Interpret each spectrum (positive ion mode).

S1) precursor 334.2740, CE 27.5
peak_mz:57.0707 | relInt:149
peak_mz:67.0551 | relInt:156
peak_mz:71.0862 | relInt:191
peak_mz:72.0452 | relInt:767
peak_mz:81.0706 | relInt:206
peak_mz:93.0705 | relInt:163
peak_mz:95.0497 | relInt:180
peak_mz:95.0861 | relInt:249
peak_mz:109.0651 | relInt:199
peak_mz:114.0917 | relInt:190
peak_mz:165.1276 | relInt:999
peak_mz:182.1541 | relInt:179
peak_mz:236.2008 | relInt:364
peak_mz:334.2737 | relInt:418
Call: Composition C21H36NO2+; not identified further. (p = 0.97).
Annotated peaks: 334.2737 C21H36NO2+ (precursor); 236.2008 C15H26NO+; 182.1541 C11H20NO+; 165.1276 C11H17O+; 114.0917 C6H12NO+; 109.0651 C7H9O+; 95.0861 C7H11+; 95.0497 C6H7O+; 93.0705 C7H9+; 81.0706 C6H9+; 72.0452 C3H6NO+; 71.0862 C5H11+; 67.0551 C5H7+; 57.0707 C4H9+

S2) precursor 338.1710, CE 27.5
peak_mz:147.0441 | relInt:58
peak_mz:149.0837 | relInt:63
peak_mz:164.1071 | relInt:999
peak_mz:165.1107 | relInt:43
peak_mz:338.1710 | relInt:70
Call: Best ion formula, uncertain: C16H24N3O5+. Likely class: Carboxylic acids and derivatives. (p = 0.70).
Annotated peaks: 338.1710 C16H24N3O5+ (precursor); 164.1071 C10H14NO+; 147.0441 C9H7O2+

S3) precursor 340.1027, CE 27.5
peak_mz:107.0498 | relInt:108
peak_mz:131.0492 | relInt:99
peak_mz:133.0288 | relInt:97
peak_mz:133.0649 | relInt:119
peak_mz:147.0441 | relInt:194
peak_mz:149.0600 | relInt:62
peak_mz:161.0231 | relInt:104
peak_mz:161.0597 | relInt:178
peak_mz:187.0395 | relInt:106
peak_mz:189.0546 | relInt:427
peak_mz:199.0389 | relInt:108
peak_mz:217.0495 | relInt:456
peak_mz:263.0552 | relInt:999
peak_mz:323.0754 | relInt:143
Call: Likely formula C15H14O8 ([M+NH4]+, ion C15H18NO8+). (p = 0.99).
Annotated peaks: 263.0552 C13H11O6+; 217.0495 C12H9O4+; 199.0389 C12H7O3+; 189.0546 C11H9O3+; 187.0395 C11H7O3+; 161.0597 C10H9O2+; 161.0231 C9H5O3+; 149.0600 C9H9O2+; 147.0441 C9H7O2+; 133.0649 C9H9O+; 133.0288 C8H5O2+; 131.0492 C9H7O+; 107.0498 C7H7O+

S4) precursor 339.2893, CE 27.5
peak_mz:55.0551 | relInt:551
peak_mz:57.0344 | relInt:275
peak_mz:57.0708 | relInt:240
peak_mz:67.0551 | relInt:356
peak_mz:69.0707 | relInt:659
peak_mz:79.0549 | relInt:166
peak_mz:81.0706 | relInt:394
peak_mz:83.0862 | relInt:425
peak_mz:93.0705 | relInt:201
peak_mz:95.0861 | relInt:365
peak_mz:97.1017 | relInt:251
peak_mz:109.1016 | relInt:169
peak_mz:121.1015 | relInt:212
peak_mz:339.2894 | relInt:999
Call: Likely formula C21H40O4 ([M+H-H2O]+, ion C21H39O3+). (p = 0.98).
Annotated peaks: 339.2894 C21H39O3+ (precursor); 121.1015 C9H13+; 109.1016 C8H13+; 97.1017 C7H13+; 95.0861 C7H11+; 93.0705 C7H9+; 83.0862 C6H11+; 81.0706 C6H9+; 79.0549 C6H7+; 69.0707 C5H9+; 67.0551 C5H7+; 57.0708 C4H9+; 57.0344 C3H5O+; 55.0551 C4H7+

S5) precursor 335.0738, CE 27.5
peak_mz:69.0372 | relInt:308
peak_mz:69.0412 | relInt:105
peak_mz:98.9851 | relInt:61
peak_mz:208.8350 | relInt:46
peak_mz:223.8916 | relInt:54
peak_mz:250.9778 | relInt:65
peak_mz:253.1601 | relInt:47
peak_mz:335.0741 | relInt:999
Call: Not annotated.

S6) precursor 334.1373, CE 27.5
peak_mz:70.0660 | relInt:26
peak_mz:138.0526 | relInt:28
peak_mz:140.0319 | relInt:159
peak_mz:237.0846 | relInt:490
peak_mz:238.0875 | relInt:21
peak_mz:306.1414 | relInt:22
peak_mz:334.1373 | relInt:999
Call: Likely formula C14H21N3O5 ([M+Na]+, ion C14H21N3NaO5+). (p = 0.97).
Annotated peaks: 334.1373 C14H21N3NaO5+ (precursor); 237.0846 C9H14N2NaO4+; 140.0319 C4H7NNaO3+; 138.0526 C5H9NNaO2+; 70.0660 C4H8N+
Chance of each structure for C14H21N3O5 [M+Na]+: CC(=O)NCC(=O)N1CCCC1C(=O)N1CCCC1C(=O)O (in silico), p=15%; CC(NC=O)C(=O)N1CCCC1C(=O)N1CCCC1C(=O)O (in silico), p=4%; something else, p=81%

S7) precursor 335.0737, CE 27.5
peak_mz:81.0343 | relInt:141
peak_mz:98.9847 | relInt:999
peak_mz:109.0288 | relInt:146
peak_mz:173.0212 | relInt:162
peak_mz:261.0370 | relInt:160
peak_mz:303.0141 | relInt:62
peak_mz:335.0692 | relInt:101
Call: Likely formula C9H19O11P ([M+H]+, ion C9H20O11P+). Likely class: Glycerophospholipids. (p = 1.00).
Annotated peaks: 261.0370 C6H14O9P+; 173.0212 C3H10O6P+; 109.0288 C6H5O2+; 98.9847 H4O4P+; 81.0343 C5H5O+
Chance of each structure for C9H19O11P [M+H]+: Glycerylphosphoinositol, O=P(O)(OCC(O)CO)OC1C(O)C(O)C(O)C(O)C1O, p=39%; O=P(O)(OCC(O)CO)OC1OC(CO)C(O)C(O)C1O, p=4%; O=P(O)(OC(CO)CO)OC1C(O)C(O)C(O)C(O)C1O (in silico), p=3%; something else, p=54%

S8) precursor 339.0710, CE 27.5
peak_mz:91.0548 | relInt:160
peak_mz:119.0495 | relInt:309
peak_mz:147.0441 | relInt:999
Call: Likely formula C15H14O9 ([M+H]+, ion C15H15O9+). (p = 0.89).
Annotated peaks: 147.0441 C9H7O2+; 119.0495 C8H7O+; 91.0548 C7H7+
Chance of each structure: 2-O-acetyl-trans-coutaric acid, CC(=O)OC(C(=O)O)C(OC(=O)C=Cc1ccc(O)cc1)C(=O)O as [M+H]+, p=8%; Coumaroyl + C6H9O8, O=C(C=Cc1ccc(O)cc1)OC(C(=O)O)C(O)C(O)C(O)C(=O)O as [M+H-H2O]+, p=4%; something else, p=88%

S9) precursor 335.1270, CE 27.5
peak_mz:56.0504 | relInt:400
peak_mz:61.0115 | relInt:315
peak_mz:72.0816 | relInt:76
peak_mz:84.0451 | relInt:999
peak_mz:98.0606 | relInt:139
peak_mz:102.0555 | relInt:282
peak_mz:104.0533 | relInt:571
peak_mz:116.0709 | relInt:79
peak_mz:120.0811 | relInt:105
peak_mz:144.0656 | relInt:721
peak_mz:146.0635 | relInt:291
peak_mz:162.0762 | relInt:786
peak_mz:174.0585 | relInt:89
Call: Likely formula C13H22N2O6S ([M+H]+, ion C13H23N2O6S+). Likely class: Carboxylic acids and derivatives. (p = 0.94).
Annotated peaks: 174.0585 C7H12NO2S+; 162.0762 C6H12NO4+; 146.0635 C6H12NOS+; 144.0656 C6H10NO3+; 120.0811 C8H10N+; 116.0709 C5H10NO2+; 104.0533 C4H10NS+; 102.0555 C4H8NO2+; 98.0606 C5H8NO+; 84.0451 C4H6NO+; 72.0816 C4H10N+; 61.0115 C2H5S+; 56.0504 C3H6N+
Chance of each structure for C13H22N2O6S [M+H]+: COC(=O)C(CCC(=O)O)NC(=O)C(CCSC)NC(C)=O (in silico), p=20%; something else, p=80%

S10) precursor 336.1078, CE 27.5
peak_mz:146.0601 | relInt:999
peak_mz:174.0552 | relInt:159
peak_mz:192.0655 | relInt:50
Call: Composition C16H18NO7+; not identified further. (p = 1.00).
Annotated peaks: 192.0655 C10H10NO3+; 174.0552 C10H8NO2+; 146.0601 C9H8NO+

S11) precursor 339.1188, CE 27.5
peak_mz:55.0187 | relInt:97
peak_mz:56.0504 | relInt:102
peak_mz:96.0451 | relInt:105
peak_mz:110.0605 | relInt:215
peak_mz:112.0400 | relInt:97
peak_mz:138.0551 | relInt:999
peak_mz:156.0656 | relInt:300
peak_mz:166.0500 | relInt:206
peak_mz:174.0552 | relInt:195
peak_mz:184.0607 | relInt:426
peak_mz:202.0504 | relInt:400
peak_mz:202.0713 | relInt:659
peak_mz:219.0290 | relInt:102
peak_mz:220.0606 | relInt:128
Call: Likely formula C15H18N2O7 ([M+H]+, ion C15H19N2O7+). Likely class: Carboxylic acids and derivatives. (p = 0.98).
Annotated peaks: 220.0606 C11H10NO4+; 219.0290 C11H7O5+; 202.0713 C8H12NO5+; 202.0504 C11H8NO3+; 184.0607 C8H10NO4+; 174.0552 C10H8NO2+; 166.0500 C8H8NO3+; 156.0656 C7H10NO3+; 138.0551 C7H8NO2+; 112.0400 C5H6NO2+; 110.0605 C6H8NO+; 96.0451 C5H6NO+; 56.0504 C3H6N+; 55.0187 C3H3O+
Chance of each structure for C15H18N2O7 [M+H]+: CC(O)C(NC(=O)CCC(=O)Nc1ccccc1C(=O)O)C(=O)O (in silico), p=12%; CC(O)C(NC(=O)CCC(=O)Nc1cccc(C(=O)O)c1)C(=O)O (in silico), p=11%; something else, p=77%

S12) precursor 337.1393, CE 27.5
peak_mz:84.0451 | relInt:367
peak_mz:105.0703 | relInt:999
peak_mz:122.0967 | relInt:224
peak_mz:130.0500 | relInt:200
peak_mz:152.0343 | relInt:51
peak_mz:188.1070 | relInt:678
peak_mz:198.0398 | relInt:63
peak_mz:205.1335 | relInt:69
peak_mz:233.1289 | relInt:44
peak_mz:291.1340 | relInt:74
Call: Likely formula C16H20N2O6 ([M+H]+, ion C16H21N2O6+). Likely class: Carboxylic acids and derivatives. (p = 0.97).
Annotated peaks: 291.1340 C15H19N2O4+; 233.1289 C13H17N2O2+; 205.1335 C12H17N2O+; 198.0398 C8H8NO5+; 188.1070 C12H14NO+; 152.0343 C7H6NO3+; 130.0500 C5H8NO3+; 122.0967 C8H12N+; 105.0703 C8H9+; 84.0451 C4H6NO+
Chance of each structure for C16H20N2O6 [M+H]+: O=C(O)CC(=O)NC(CCC(=O)NCCc1ccccc1)C(=O)O (in silico), p=12%; something else, p=88%

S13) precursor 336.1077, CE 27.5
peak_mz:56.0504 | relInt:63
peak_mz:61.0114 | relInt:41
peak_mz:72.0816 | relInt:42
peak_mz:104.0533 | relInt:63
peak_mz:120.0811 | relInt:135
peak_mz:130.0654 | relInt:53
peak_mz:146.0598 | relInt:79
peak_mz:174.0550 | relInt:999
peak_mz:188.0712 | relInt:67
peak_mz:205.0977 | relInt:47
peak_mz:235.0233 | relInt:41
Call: Likely formula C16H17NO7 ([M+H]+, ion C16H18NO7+). (p = 0.94).
Annotated peaks: 235.0233 C11H7O6+; 188.0712 C11H10NO2+; 174.0550 C10H8NO2+; 146.0598 C9H8NO+; 130.0654 C9H8N+; 120.0811 C8H10N+; 72.0816 C4H10N+; 56.0504 C3H6N+

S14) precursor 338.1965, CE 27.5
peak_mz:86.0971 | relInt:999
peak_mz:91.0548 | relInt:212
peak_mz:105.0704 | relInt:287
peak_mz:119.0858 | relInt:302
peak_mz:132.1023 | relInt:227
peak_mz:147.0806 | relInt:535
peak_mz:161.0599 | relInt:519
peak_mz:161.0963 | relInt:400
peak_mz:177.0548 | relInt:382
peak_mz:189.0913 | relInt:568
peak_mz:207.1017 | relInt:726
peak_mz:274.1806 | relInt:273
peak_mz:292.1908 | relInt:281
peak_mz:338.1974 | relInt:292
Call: Composition C18H28NO5+; not identified further. Likely class: Carboxylic acids and derivatives. (p = 1.00).
Annotated peaks: 338.1974 C18H28NO5+ (precursor); 292.1908 C17H26NO3+; 274.1806 C17H24NO2+; 207.1017 C12H15O3+; 189.0913 C12H13O2+; 177.0548 C10H9O3+; 161.0963 C11H13O+; 161.0599 C10H9O2+; 147.0806 C10H11O+; 132.1023 C6H14NO2+; 119.0858 C9H11+; 105.0704 C8H9+; 91.0548 C7H7+; 86.0971 C5H12N+
Chance of each structure for C18H27NO5 [M+H]+: CCC(C)C(NC(=O)CC1CCC(=O)C1CC=CCC=O)C(=O)O, p=11%; something else, p=89%

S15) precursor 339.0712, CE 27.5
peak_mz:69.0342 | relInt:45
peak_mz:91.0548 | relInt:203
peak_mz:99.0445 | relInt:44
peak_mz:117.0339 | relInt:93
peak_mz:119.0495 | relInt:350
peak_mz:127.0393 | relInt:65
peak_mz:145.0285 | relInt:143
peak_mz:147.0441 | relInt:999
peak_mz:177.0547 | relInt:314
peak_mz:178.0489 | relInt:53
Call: Likely formula C15H14O9 ([M+H]+, ion C15H15O9+). (p = 0.79).
Annotated peaks: 177.0547 C10H9O3+; 147.0441 C9H7O2+; 145.0285 C9H5O2+; 127.0393 C6H7O3+; 119.0495 C8H7O+; 117.0339 C8H5O+; 99.0445 C5H7O2+; 91.0548 C7H7+; 69.0342 C4H5O+

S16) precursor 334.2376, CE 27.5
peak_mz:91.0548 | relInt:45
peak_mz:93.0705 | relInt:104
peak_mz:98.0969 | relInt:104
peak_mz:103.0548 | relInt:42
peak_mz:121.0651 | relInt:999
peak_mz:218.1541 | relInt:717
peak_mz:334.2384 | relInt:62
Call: Likely formula C20H31NO3 ([M+H]+, ion C20H32NO3+). (p = 0.96).
Annotated peaks: 334.2384 C20H32NO3+ (precursor); 218.1541 C14H20NO+; 121.0651 C8H9O+; 103.0548 C8H7+; 98.0969 C6H12N+; 93.0705 C7H9+; 91.0548 C7H7+

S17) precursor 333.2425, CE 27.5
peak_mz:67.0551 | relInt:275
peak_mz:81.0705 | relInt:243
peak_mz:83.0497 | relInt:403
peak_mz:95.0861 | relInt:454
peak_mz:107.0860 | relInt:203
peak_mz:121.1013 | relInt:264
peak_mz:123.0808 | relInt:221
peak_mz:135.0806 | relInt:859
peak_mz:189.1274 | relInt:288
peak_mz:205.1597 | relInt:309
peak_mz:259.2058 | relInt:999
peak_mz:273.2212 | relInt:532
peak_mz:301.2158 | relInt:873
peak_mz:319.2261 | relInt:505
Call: Composition C21H33O3+; not identified further. Likely class: Prenol lipids. (p = 1.00).
Annotated peaks: 301.2158 C20H29O2+; 273.2212 C19H29O+; 259.2058 C18H27O+; 205.1597 C14H21O+; 189.1274 C13H17O+; 135.0806 C9H11O+; 123.0808 C8H11O+; 121.1013 C9H13+; 107.0860 C8H11+; 95.0861 C7H11+; 83.0497 C5H7O+; 81.0705 C6H9+; 67.0551 C5H7+

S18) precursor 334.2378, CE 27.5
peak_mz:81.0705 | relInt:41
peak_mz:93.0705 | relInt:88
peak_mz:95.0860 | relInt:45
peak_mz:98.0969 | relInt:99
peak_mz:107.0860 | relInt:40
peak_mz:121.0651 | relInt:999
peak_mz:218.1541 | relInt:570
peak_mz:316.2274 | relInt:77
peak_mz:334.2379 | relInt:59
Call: Likely formula C20H31NO3 ([M+H]+, ion C20H32NO3+). (p = 0.96).
Annotated peaks: 334.2379 C20H32NO3+ (precursor); 316.2274 C20H30NO2+; 218.1541 C14H20NO+; 121.0651 C8H9O+; 107.0860 C8H11+; 98.0969 C6H12N+; 95.0860 C7H11+; 93.0705 C7H9+; 81.0705 C6H9+

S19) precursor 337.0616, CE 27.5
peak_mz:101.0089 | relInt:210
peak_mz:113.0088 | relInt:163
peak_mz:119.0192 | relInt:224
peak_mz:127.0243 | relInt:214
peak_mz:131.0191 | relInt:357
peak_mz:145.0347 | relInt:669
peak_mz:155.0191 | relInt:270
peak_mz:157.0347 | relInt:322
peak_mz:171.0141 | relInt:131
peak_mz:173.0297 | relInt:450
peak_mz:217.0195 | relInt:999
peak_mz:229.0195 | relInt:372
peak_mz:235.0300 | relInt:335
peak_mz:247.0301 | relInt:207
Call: No confident match or formula.

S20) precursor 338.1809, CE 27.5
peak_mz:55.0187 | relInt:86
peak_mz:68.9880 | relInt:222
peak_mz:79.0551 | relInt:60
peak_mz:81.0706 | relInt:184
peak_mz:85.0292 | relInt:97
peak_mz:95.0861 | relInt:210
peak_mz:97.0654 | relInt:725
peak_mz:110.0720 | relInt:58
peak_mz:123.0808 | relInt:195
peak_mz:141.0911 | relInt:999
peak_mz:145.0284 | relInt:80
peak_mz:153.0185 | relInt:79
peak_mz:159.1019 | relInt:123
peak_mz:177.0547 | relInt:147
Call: Likely formula C14H24O8 ([M+NH4]+, ion C14H28NO8+). (p = 0.97).
Annotated peaks: 177.0547 C10H9O3+; 159.1019 C8H15O3+; 153.0185 C7H5O4+; 145.0284 C9H5O2+; 141.0911 C8H13O2+; 123.0808 C8H11O+; 97.0654 C6H9O+; 95.0861 C7H11+; 85.0292 C4H5O2+; 81.0706 C6H9+; 79.0551 C6H7+; 55.0187 C3H3O+

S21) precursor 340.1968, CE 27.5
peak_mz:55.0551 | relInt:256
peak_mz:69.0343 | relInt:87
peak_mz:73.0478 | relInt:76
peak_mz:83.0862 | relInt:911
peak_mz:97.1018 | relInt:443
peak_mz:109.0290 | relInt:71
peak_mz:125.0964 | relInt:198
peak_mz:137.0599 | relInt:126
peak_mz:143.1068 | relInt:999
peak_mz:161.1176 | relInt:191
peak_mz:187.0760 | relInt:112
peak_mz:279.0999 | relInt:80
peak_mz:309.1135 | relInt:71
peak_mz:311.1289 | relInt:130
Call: Likely formula C14H26O8 ([M+NH4]+, ion C14H30NO8+). Likely class: Fatty Acyls. (p = 0.96).
Annotated peaks: 187.0760 C12H11O2+; 161.1176 C8H17O3+; 143.1068 C8H15O2+; 137.0599 C8H9O2+; 125.0964 C8H13O+; 109.0290 C6H5O2+; 97.1018 C7H13+; 83.0862 C6H11+; 69.0343 C4H5O+; 55.0551 C4H7+

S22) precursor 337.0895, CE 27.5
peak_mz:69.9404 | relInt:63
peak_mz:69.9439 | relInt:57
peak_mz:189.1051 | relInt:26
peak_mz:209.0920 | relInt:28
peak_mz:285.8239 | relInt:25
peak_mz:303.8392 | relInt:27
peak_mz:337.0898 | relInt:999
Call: No confident match or formula.

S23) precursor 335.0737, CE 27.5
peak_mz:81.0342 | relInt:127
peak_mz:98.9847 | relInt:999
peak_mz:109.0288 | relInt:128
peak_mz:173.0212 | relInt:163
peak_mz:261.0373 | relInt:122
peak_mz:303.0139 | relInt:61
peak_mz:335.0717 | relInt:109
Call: Likely formula C9H19O11P ([M+H]+, ion C9H20O11P+). (p = 1.00).
Annotated peaks: 335.0717 C9H20O11P+ (precursor); 261.0373 C6H14O9P+; 173.0212 C3H10O6P+; 109.0288 C6H5O2+; 98.9847 H4O4P+; 81.0342 C5H5O+
Chance of each structure for C9H19O11P [M+H]+: Glycerylphosphoinositol, O=P(O)(OCC(O)CO)OC1C(O)C(O)C(O)C(O)C1O, p=39%; O=P(O)(OCC(O)CO)OC1OC(CO)C(O)C(O)C1O, p=4%; O=P(O)(OC(CO)CO)OC1C(O)C(O)C(O)C(O)C1O (in silico), p=3%; something else, p=54%

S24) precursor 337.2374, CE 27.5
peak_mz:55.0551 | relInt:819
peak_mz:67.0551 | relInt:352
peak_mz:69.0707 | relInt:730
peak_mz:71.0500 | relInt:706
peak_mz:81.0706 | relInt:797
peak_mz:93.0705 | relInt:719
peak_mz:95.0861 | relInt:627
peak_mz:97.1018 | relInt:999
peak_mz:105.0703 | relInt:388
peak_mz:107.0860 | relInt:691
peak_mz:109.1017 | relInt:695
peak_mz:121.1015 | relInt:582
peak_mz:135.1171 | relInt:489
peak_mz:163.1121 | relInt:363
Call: Composition C20H33O4+; not identified further. (p = 1.00).
Annotated peaks: 163.1121 C11H15O+; 135.1171 C10H15+; 121.1015 C9H13+; 109.1017 C8H13+; 107.0860 C8H11+; 105.0703 C8H9+; 97.1018 C7H13+; 95.0861 C7H11+; 93.0705 C7H9+; 81.0706 C6H9+; 71.0500 C4H7O+; 69.0707 C5H9+; 67.0551 C5H7+; 55.0551 C4H7+

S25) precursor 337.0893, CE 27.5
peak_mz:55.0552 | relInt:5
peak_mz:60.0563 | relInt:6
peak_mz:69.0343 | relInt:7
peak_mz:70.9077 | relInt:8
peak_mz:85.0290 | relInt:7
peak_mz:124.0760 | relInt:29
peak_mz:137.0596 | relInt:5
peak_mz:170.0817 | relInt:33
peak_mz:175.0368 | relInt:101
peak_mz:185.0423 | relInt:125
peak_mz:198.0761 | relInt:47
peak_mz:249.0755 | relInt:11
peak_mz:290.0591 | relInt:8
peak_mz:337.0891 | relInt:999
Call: Likely formula C14H18O8 ([M+Na]+, ion C14H18NaO8+). (p = 0.95).
Annotated peaks: 337.0891 C14H18NaO8+ (precursor); 249.0755 C13H13O5+; 185.0423 C6H10NaO5+; 175.0368 C8H8NaO3+; 137.0596 C8H9O2+; 85.0290 C4H5O2+; 69.0343 C4H5O+; 55.0552 C4H7+

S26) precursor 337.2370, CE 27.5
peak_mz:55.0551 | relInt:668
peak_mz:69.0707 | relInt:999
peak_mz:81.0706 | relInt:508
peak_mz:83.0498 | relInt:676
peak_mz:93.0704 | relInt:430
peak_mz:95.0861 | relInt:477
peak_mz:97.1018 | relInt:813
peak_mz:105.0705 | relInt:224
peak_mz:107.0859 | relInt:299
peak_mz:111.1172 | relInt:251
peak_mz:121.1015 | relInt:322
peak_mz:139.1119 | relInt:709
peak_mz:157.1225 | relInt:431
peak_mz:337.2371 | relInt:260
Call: Composition C20H33O4+; not identified further. (p = 1.00).
Annotated peaks: 337.2371 C20H33O4+ (precursor); 157.1225 C9H17O2+; 139.1119 C9H15O+; 121.1015 C9H13+; 111.1172 C8H15+; 107.0859 C8H11+; 105.0705 C8H9+; 97.1018 C7H13+; 95.0861 C7H11+; 93.0704 C7H9+; 83.0498 C5H7O+; 81.0706 C6H9+; 69.0707 C5H9+; 55.0551 C4H7+

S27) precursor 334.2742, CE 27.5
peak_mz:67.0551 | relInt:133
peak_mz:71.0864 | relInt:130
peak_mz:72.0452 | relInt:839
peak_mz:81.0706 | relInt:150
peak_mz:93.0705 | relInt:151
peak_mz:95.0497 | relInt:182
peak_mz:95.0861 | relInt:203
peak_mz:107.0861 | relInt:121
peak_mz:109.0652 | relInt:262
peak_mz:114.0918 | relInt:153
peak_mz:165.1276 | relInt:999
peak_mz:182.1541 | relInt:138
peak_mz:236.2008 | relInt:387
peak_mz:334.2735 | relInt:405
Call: Composition C21H36NO2+; not identified further. (p = 0.97).
Annotated peaks: 334.2735 C21H36NO2+ (precursor); 236.2008 C15H26NO+; 182.1541 C11H20NO+; 165.1276 C11H17O+; 114.0918 C6H12NO+; 109.0652 C7H9O+; 107.0861 C8H11+; 95.0861 C7H11+; 95.0497 C6H7O+; 93.0705 C7H9+; 81.0706 C6H9+; 72.0452 C3H6NO+; 71.0864 C5H11+; 67.0551 C5H7+

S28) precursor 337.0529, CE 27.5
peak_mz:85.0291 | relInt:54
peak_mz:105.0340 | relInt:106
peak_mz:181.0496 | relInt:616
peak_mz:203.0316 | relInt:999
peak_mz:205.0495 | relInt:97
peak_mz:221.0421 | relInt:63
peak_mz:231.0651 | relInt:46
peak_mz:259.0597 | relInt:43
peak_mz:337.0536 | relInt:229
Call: Not annotated.

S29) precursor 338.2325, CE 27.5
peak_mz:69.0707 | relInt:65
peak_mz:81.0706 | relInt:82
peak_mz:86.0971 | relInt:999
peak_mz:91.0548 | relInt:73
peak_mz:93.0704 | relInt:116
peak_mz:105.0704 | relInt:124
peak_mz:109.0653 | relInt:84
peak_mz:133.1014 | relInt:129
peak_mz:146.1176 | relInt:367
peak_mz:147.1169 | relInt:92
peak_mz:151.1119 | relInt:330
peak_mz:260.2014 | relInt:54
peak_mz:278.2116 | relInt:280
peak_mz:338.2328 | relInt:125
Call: Likely formula C19H31NO4 ([M+H]+, ion C19H32NO4+). Likely class: Carboxylic acids and derivatives. (p = 0.99).
Annotated peaks: 338.2328 C19H32NO4+ (precursor); 278.2116 C17H28NO2+; 260.2014 C17H26NO+; 151.1119 C10H15O+; 147.1169 C11H15+; 146.1176 C7H16NO2+; 133.1014 C10H13+; 109.0653 C7H9O+; 105.0704 C8H9+; 93.0704 C7H9+; 91.0548 C7H7+; 86.0971 C5H12N+; 81.0706 C6H9+; 69.0707 C5H9+
Chance of each structure for C19H31NO4 [M+H]+: CCC=CCC1C(=O)CCC1CC(=O)NC(C(=O)OC)C(C)CC (in silico), p=13%; something else, p=87%

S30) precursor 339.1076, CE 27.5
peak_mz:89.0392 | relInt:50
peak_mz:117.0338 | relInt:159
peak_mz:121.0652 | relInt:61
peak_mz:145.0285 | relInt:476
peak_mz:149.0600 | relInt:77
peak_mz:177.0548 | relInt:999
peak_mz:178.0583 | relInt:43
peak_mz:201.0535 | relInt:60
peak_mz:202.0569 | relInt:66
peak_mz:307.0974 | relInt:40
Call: Composition C16H19O8+; not identified further. Likely class: Cinnamic acids and derivatives. (p = 1.00).
Annotated peaks: 177.0548 C10H9O3+; 149.0600 C9H9O2+; 145.0285 C9H5O2+; 121.0652 C8H9O+; 117.0338 C8H5O+; 89.0392 C7H5+

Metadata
Study organism: Persicaria chinensis
Mass spectrometer: Q Exactive
Study: Reference metabolome of Persicaria chinensis, several tissues, redundant spectra removed
